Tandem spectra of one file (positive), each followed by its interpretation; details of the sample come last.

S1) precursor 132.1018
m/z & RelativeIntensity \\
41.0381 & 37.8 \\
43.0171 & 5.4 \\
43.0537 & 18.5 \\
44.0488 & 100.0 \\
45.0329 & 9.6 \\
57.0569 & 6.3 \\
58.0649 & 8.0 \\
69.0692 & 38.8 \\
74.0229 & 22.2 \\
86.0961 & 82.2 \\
Tentative: Isoleucine (C6H13NO2, [M+H]+), CCC(C)C(N)C(=O)O, or a close isomer. The isomer Leucine (CC(C)CC(N)C(=O)O) fits about as well. Compound class: Organic acids and derivatives > Carboxylic acids and derivatives. RT = 34 s.
Annotated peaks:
  41.0381: C3H5+ (C3H9NO2 lost)
  44.0488: C2H6N+ (C4H8O2 lost)
  45.0329: C2H5O+ (C4H9NO lost)
  58.0649: C3H8N+ (C3H6O2 lost)
  69.0692: C5H9+ (CH5NO2 lost)
  86.0961: C5H12N+ (CH2O2 lost)

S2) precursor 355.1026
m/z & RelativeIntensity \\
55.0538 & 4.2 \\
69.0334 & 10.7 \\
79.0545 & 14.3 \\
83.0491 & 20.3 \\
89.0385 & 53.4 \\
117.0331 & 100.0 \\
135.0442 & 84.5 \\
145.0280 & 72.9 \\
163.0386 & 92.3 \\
[M+H]+, C16H18O9, c1cc(O)c(O)cc1C=CC(=O)OC1CC(O)(C(=O)O)CC(O)C1O, Chlorogenic Acid [level 2] Could also be Cryptochlorogenic acid (O=C(C=Cc1ccc(O)c(O)c1)OC1C(O)CC(O)(C(=O)O)CC1O). (Organooxygen compounds). RT = 67 s.
Annotated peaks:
  55.0538: C4H7+
  69.0334: C4H5O+
  79.0545: C6H7+
  83.0491: C5H7O+
  89.0385: C7H5+
  117.0331: C8H5O+
  135.0442: C8H7O2+
  145.0280: C9H5O2+
  163.0386: C9H7O3+ (C7H12O6 lost)

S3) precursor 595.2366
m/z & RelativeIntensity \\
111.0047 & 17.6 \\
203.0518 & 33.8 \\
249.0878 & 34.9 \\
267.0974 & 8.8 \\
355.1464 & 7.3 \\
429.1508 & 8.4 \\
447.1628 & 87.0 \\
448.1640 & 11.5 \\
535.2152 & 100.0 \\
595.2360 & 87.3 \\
Ion C27H40NaO13+, likely [M+Na]+ of C27H40O13; structure open. Class: Prenol lipids. RT = 90 s.
Annotated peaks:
  111.0047: C3H4NaO3+
  203.0518: C6H12NaO6+
  249.0878: C15H14NaO2+
  429.1508: C21H26NaO8+ (C6H14O5 lost)
  447.1628: C21H28NaO9+ (C6H12O4 lost)
  535.2152: C25H36NaO11+ (C2H4O2 lost)
  595.2360: C27H40NaO13+ precursor

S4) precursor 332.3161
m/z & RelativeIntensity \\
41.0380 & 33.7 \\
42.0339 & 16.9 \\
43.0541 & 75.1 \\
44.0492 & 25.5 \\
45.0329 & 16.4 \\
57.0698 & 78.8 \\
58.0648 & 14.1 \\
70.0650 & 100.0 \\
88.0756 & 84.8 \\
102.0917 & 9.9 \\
The ion is C19H42NO3+. Class: Organonitrogen compounds. RT = 97 s.
Candidates, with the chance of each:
  30% tris(2-hydroxyethyl)-tridecylazanium, CCCCCCCCCCCCC[N+](CCO)(CCO)CCO as [M]+
  8% 2-[3-dodecoxypropyl(2-hydroxyethyl)amino]ethanol, CCCCCCCCCCCCOCCCN(CCO)CCO as [M+H]+
  62% none of these
Annotated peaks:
  41.0380: C3H5+
  42.0339: C2H4N+
  43.0541: C3H7+
  44.0492: C2H6N+
  45.0329: C2H5O+
  57.0698: C4H9+
  58.0648: C3H8N+
  70.0650: C4H8N+
  88.0756: C4H10NO+
  102.0917: C5H12NO+

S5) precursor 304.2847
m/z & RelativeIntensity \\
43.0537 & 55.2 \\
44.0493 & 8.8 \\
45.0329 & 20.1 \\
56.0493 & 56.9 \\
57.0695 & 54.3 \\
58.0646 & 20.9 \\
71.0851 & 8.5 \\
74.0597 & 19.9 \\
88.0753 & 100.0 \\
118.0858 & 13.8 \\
The ion is C17H38NO3+. RT = 99 s.
Candidates, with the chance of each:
  18% dodecyl-bis(2-hydroxyethyl)-(hydroxymethyl)azanium, CCCCCCCCCCCC[N+](CO)(CCO)CCO as [M]+
  5% N,N-bis(2-hydroxyethyl)tridecan-1-amine oxide, CCCCCCCCCCCCC[N+]([O-])(CCO)CCO as [M+H]+
  4% CCCCCCCCCCCCO[N+](C)(CCO)CCO as [M]+ (in silico)
  73% none of these
Annotated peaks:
  43.0537: C3H7+
  44.0493: C2H6N+
  45.0329: C2H5O+
  56.0493: C3H6N+
  57.0695: C4H9+
  58.0646: C3H8N+
  71.0851: C5H11+
  74.0597: C3H8NO+
  88.0753: C4H10NO+
  118.0858: C5H12NO2+ (C12H26O lost)

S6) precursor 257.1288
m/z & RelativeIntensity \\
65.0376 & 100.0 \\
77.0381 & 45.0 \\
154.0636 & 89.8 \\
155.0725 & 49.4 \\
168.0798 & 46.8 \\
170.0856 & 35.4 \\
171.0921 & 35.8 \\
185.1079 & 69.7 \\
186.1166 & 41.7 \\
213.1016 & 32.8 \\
The ion is C15H17N2O2+. RT = 102 s.
Annotated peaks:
  65.0376: C5H5+ (C10H12N2O2 lost)
  77.0381: C6H5+ (C9H12N2O2 lost)
  155.0725: C11H9N+•
  168.0798: C12H10N+ (C3H7NO2 lost)
  171.0921: C11H11N2+ (C4H6O2 lost)
  185.1079: C12H13N2+ (C3H4O2 lost)
  213.1016: C13H13N2O+ (C2H4O lost)

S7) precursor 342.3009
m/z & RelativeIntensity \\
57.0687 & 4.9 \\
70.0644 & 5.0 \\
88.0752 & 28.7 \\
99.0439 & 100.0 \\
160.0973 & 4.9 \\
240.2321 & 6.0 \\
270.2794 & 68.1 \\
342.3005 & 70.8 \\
The ion is C20H40NO3+. RT = 103 s.
Annotated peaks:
  70.0644: C4H8N+
  88.0752: C4H10NO+
  99.0439: C5H7O2+
  160.0973: C7H14NO3+ (C13H26 lost)
  240.2321: C15H30NO+ (C5H10O2 lost)
  270.2794: C17H36NO+ (C3H4O2 lost)
  342.3005: C20H40NO3+ precursor

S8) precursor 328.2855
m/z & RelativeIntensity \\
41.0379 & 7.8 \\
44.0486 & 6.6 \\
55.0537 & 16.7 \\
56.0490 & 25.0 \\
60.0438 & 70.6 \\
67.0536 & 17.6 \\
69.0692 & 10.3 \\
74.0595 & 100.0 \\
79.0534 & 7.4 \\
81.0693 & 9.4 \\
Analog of 3-hydroxyhexadecanoyl serine (CCCCCCCCCCCCCC(O)CC(=O)NC(CO)C(=O)O); mass difference -31.9898, -O2. Ion C19H38NO3+, neutral C19H37NO3. The link is tentative. RT = 104 s.
Annotated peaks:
  55.0537: C4H7+
  56.0490: C3H6N+
  60.0438: C2H6NO+
  67.0536: C5H7+
  69.0692: C5H9+
  74.0595: C3H8NO+
  81.0693: C6H9+

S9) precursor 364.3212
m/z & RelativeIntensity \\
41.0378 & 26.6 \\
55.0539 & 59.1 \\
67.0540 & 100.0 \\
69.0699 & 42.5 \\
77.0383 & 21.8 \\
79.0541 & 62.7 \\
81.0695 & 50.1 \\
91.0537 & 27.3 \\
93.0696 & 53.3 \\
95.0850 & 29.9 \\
Ion C23H42NO2+, likely [M]+ of C23H42NO2; structure open. Class: Organonitrogen compounds. RT = 110 s.
Annotated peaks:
  41.0378: C3H5+
  55.0539: C4H7+
  67.0540: C5H7+
  69.0699: C5H9+
  77.0383: C6H5+
  79.0541: C6H7+
  81.0695: C6H9+
  91.0537: C7H7+
  93.0696: C7H9+
  95.0850: C7H11+

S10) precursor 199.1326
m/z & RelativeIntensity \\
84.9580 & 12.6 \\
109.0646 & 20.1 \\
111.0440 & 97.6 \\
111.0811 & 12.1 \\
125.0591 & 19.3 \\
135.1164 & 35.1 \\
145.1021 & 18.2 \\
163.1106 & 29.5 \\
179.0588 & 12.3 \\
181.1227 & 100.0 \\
Ion C11H19O3+, likely [M+H]+ of C11H18O3; structure open. RT = 115 s.
Annotated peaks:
  109.0646: C7H9O+ (C4H10O2 lost)
  111.0440: C6H7O2+ (C5H12O lost)
  111.0811: C7H11O+ (C4H8O2 lost)
  125.0591: C7H9O2+ (C4H10O lost)
  135.1164: C10H15+ (CH2O2 + H2O lost)
  163.1106: C11H15O+ (2 H2O lost)
  181.1227: C11H17O2+ (H2O lost)

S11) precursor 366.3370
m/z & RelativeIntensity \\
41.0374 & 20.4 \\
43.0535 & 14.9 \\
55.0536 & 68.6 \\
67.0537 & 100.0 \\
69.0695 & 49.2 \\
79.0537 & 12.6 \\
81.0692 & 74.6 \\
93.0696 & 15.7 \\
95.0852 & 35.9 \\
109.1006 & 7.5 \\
Ion C23H44NO2+, likely [M]+ of C23H44NO2; structure open. RT = 122 s.
Annotated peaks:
  43.0535: C3H7+
  55.0536: C4H7+
  67.0537: C5H7+
  69.0695: C5H9+
  79.0537: C6H7+
  81.0692: C6H9+
  93.0696: C7H9+
  95.0852: C7H11+
  109.1006: C8H13+

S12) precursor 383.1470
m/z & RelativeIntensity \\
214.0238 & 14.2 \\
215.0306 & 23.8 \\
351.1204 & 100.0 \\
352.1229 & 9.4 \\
Ion C20H24NaO6+, likely [M+Na]+ of C20H24O6; structure open. RT = 126 s.
Annotated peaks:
  214.0238: C10H7NaO4+•
  215.0306: C10H8NaO4+ (C10H16O2 lost)
  351.1204: C19H20NaO5+ (CH4O lost)

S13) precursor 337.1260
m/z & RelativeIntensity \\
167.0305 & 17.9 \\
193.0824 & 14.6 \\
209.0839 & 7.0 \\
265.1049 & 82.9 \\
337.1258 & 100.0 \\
Ion C15H22NaO7+, likely [M+Na]+ of C15H22O7; structure open. RT = 127 s.
Annotated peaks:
  167.0305: C6H8NaO4+ (C9H14O3 lost)
  193.0824: C9H14NaO3+ (C6H8O4 lost)
  265.1049: C12H18NaO5+ (C3H4O2 lost)
  337.1258: C15H22NaO7+ precursor

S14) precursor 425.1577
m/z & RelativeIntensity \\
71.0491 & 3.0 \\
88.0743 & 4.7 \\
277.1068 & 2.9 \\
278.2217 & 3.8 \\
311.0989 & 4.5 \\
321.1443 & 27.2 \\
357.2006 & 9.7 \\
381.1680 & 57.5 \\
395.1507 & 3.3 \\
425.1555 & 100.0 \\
The ion is C22H26NaO7+. RT = 138 s.
Annotated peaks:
  71.0491: C4H7O+
  277.1068: C15H17O5+ (C7H9NaO2 lost)
  381.1680: C21H26NaO5+ (CO2 lost)
  425.1555: C22H26NaO7+ precursor

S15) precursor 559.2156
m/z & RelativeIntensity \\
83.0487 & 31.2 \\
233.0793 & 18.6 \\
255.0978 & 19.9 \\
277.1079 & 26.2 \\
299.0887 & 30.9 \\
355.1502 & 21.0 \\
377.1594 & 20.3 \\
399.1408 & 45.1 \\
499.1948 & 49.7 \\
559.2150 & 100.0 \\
Ion C27H36NaO11+, likely [M+Na]+ of C27H36O11; structure open. Class: Carboxylic acids and derivatives. RT = 142 s.
Annotated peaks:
  83.0487: C5H7O+
  255.0978: C14H16NaO3+
  299.0887: C15H16NaO5+
  355.1502: C19H24NaO5+
  377.1594: C20H25O7+ (C7H11NaO4 lost)
  399.1408: C20H24NaO7+ (C7H12O4 lost)
  559.2150: C27H36NaO11+ precursor

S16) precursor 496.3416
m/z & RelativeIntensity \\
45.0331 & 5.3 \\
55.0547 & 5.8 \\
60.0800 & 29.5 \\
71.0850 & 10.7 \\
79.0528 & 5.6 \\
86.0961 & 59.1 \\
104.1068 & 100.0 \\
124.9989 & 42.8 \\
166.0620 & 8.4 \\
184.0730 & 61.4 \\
Level 3: LPC 16:0 | C24H50NO7P | [M+H]+. RT = 146 s.
Annotated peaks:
  45.0331: C2H5O+
  55.0547: C4H7+
  60.0800: C3H10N+
  71.0850: C5H11+
  86.0961: C5H12N+
  104.1068: C5H14NO+
  124.9989: C2H6O4P+
  166.0620: C5H13NO3P+
  184.0730: C5H15NO4P+

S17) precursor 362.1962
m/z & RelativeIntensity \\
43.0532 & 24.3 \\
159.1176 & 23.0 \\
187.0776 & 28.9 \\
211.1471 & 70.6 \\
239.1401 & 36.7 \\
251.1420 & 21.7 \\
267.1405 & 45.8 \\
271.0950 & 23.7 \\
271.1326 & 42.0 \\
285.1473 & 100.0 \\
The ion is C20H28NO5+. RT = 153 s.
Annotated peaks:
  43.0532: C3H7+
  211.1471: C16H19+ (C4H9NO5 lost)
  251.1420: C18H19O+ (C2H9NO4 lost)
  271.1326: C17H19O3+ (C3H9NO2 lost)
  285.1473: C18H21O3+ (C2H7NO2 lost)

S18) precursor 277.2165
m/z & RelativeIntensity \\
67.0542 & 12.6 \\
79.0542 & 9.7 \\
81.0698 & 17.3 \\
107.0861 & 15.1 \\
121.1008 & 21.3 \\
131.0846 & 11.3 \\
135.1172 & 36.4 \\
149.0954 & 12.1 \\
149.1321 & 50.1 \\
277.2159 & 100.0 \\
The ion is C18H29O2+. RT = 154 s.
Annotated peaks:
  67.0542: C5H7+
  79.0542: C6H7+ (C12H22O2 lost)
  81.0698: C6H9+ (C12H20O2 lost)
  107.0861: C8H11+ (C10H18O2 lost)
  121.1008: C9H13+ (C9H16O2 lost)
  131.0846: C10H11+ (C8H18O2 lost)
  135.1172: C10H15+ (C8H14O2 lost)
  149.0954: C10H13O+ (C8H16O lost)
  149.1321: C11H17+ (C7H12O2 lost)
  277.2159: C18H29O2+ precursor

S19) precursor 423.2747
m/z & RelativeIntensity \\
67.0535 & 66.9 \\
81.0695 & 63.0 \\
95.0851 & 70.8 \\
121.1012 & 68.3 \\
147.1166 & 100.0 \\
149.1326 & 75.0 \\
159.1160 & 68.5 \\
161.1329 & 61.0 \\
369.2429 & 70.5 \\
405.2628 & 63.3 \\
The ion is C24H39O6+. RT = 157 s.
Annotated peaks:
  67.0535: C5H7+
  81.0695: C6H9+
  95.0851: C7H11+
  121.1012: C9H13+
  147.1166: C11H15+
  149.1326: C11H17+
  159.1160: C12H15+
  161.1329: C12H17+
  369.2429: C24H33O3+ (3 H2O lost)
  405.2628: C24H37O5+ (H2O lost)

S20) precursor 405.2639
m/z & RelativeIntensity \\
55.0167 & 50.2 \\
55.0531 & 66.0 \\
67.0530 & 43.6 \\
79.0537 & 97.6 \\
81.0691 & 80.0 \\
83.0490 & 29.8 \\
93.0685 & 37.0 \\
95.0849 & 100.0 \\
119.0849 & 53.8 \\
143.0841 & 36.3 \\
The ion is C24H37O5+. RT = 159 s.
Candidates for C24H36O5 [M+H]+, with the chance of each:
  26% lovastatin, CCC(C)C(=O)OC1CC(C)C=C2C=CC(C)C(CCC3CC(O)CC(=O)O3)C21
  5% stolonoxide E, O=C(O)CC1CCC(C2CCC(CCCCCCC3C=CC=CC=CC3)O2)OO1
  4% CCCC(=O)OC1C=CC(C)(CCC=C(C)C)CC=C(CO)C(=O)C=CC1(C)O
  65% none of these
Annotated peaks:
  55.0531: C4H7+
  79.0537: C6H7+
  81.0691: C6H9+
  83.0490: C5H7O+
  95.0849: C7H11+
  119.0849: C9H11+

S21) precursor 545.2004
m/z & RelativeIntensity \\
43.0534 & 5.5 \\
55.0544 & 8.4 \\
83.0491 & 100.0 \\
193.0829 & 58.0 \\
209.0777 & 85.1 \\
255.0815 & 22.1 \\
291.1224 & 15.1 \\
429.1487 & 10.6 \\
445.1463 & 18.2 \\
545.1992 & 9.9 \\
Ion C26H34NaO11+, likely [M+Na]+ of C26H34O11; structure open. Class: Benzodioxoles. RT = 161 s.
Candidates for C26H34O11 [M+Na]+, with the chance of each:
  43% CC=C(C)C(=O)OC(c1cc(OC)c2c(c1)OCO2)C(C)OC(=O)C(C)(O)C(C)OC(=O)C1(C)OC1C
  6% COc1cc(C(OC(=O)C(C)(O)C(C)OC(=O)C=C(C)C)C(C)OC(=O)C2(C)OC2C)cc2c1OCO2
  5% CC=C(C)C(=O)OC(C)C(C)(O)C(=O)OC(c1cc(OC)c2c(c1)OCO2)C(C)OC(=O)C1(C)OC1C
  46% none of these
Annotated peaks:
  43.0534: C3H7+
  55.0544: C4H7+
  83.0491: C5H7O+
  193.0829: C9H14NaO3+
  209.0777: C9H14NaO4+
  291.1224: C16H19O5+
  445.1463: C21H26NaO9+ (C5H8O2 lost)
  545.1992: C26H34NaO11+ precursor

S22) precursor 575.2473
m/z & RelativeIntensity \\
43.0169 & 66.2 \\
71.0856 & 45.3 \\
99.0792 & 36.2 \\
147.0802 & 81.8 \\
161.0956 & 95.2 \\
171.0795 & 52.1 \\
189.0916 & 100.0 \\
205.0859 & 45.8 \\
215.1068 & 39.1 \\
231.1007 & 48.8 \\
Ion C28H40NaO11+, likely [M+Na]+ of C28H40O11; structure open. Another ion of the same compound would help confirm this. RT = 164 s.
Annotated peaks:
  43.0169: C2H3O+
  71.0856: C5H11+
  147.0802: C10H11O+
  161.0956: C11H13O+
  171.0795: C12H11O+
  189.0916: C12H13O2+
  205.0859: C12H13O3+
  215.1068: C14H15O2+
  231.1007: C14H15O3+

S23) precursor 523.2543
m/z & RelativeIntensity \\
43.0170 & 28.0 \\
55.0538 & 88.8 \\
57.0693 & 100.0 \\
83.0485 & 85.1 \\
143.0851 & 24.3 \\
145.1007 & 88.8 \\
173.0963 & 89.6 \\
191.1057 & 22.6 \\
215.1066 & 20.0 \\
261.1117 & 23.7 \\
The ion is C27H39O10+. RT = 170 s.
Annotated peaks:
  43.0170: C2H3O+
  55.0538: C4H7+
  57.0693: C4H9+
  83.0485: C5H7O+
  143.0851: C11H11+
  145.1007: C11H13+
  173.0963: C12H13O+
  191.1057: C12H15O2+
  215.1066: C14H15O2+
  261.1117: C15H17O4+

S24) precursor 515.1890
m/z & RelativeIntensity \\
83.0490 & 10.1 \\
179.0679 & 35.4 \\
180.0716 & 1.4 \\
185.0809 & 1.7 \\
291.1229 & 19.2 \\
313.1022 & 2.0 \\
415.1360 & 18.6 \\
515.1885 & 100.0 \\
Ion C25H32NaO10+, likely [M+Na]+ of C25H32O10; structure open. Class: Benzodioxoles. RT = 178 s.
Annotated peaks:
  83.0490: C5H7O+
  179.0679: C8H12NaO3+
  185.0809: C9H13O4+
  291.1229: C16H19O5+
  415.1360: C20H24NaO8+ (C5H8O2 lost)
  515.1885: C25H32NaO10+ precursor

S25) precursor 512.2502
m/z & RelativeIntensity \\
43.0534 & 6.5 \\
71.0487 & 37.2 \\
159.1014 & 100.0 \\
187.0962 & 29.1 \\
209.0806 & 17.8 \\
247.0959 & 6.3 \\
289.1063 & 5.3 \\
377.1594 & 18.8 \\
Ion C25H38NO10+, likely [M+NH4]+ of C25H34O10; structure open. RT = 185 s.
Candidates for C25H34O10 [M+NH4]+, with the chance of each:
  14% CC=C(C)C(=O)OC(c1cc(OC)c2c(c1)OCO2)C(C)OC(=O)C(C)(O)C(C)OC(=O)CCC
  86% none of these
Annotated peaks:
  43.0534: C3H7+
  71.0487: C4H7O+
  159.1014: C8H15O3+
  187.0962: C9H15O4+
  209.0806: C11H13O4+
  247.0959: C14H15O4+
  289.1063: C16H17O5+
  377.1594: C20H25O7+ (C5H13NO3 lost)

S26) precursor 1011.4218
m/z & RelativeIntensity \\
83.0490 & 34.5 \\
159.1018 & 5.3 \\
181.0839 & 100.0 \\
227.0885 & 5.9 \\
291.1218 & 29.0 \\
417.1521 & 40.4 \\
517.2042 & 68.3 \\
The ion is C50H68NaO20+. Class: Benzodioxoles. RT = 186 s.
Annotated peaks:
  83.0490: C5H7O+
  159.1018: C8H15O3+
  181.0839: C8H14NaO3+
  227.0885: C9H16NaO5+
  291.1218: C16H19O5+

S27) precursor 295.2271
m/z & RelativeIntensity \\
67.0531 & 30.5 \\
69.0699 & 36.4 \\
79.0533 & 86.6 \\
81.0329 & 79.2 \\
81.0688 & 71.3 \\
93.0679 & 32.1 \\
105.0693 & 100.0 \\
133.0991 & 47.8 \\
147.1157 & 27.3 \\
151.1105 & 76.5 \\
The ion is C18H31O3+. RT = 192 s.
Annotated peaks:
  69.0699: C5H9+
  79.0533: C6H7+
  81.0329: C5H5O+
  81.0688: C6H9+
  105.0693: C8H9+ (C10H22O3 lost)
  147.1157: C11H15+ (C7H16O3 lost)
  151.1105: C10H15O+ (C8H16O2 lost)

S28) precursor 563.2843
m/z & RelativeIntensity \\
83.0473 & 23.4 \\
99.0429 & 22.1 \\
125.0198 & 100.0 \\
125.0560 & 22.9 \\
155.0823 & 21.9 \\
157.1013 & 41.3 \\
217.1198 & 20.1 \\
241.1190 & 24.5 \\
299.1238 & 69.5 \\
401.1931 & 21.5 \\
Unknown. RT = 194 s

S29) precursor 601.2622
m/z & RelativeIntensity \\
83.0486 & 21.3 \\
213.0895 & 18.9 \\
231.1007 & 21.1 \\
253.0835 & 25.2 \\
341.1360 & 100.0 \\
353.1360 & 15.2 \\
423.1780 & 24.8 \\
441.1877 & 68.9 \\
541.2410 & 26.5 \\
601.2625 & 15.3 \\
Ion C30H42NaO11+, likely [M+Na]+ of C30H42O11; structure open. RT = 201 s.
Annotated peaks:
  83.0486: C5H7O+
  231.1007: C14H15O3+
  253.0835: C14H14NaO3+
  341.1360: C18H22NaO5+
  353.1360: C19H22NaO5+
  423.1780: C23H28NaO6+ (C7H14O5 lost)
  441.1877: C23H30NaO7+ (C7H12O4 lost)
  541.2410: C28H38NaO9+ (C2H4O2 lost)
  601.2625: C30H42NaO11+ precursor

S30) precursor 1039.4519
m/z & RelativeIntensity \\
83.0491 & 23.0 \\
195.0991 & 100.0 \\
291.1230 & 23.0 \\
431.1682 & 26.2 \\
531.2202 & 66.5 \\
The ion is C52H72NaO20+. Class: Benzodioxoles. RT = 203 s.
Annotated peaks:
  83.0491: C5H7O+
  195.0991: C9H16NaO3+
  291.1230: C16H19O5+

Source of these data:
Organism: Thapsia garganica
Preparation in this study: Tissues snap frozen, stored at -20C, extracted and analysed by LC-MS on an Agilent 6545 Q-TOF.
Title: Thapsia Chemical Defense
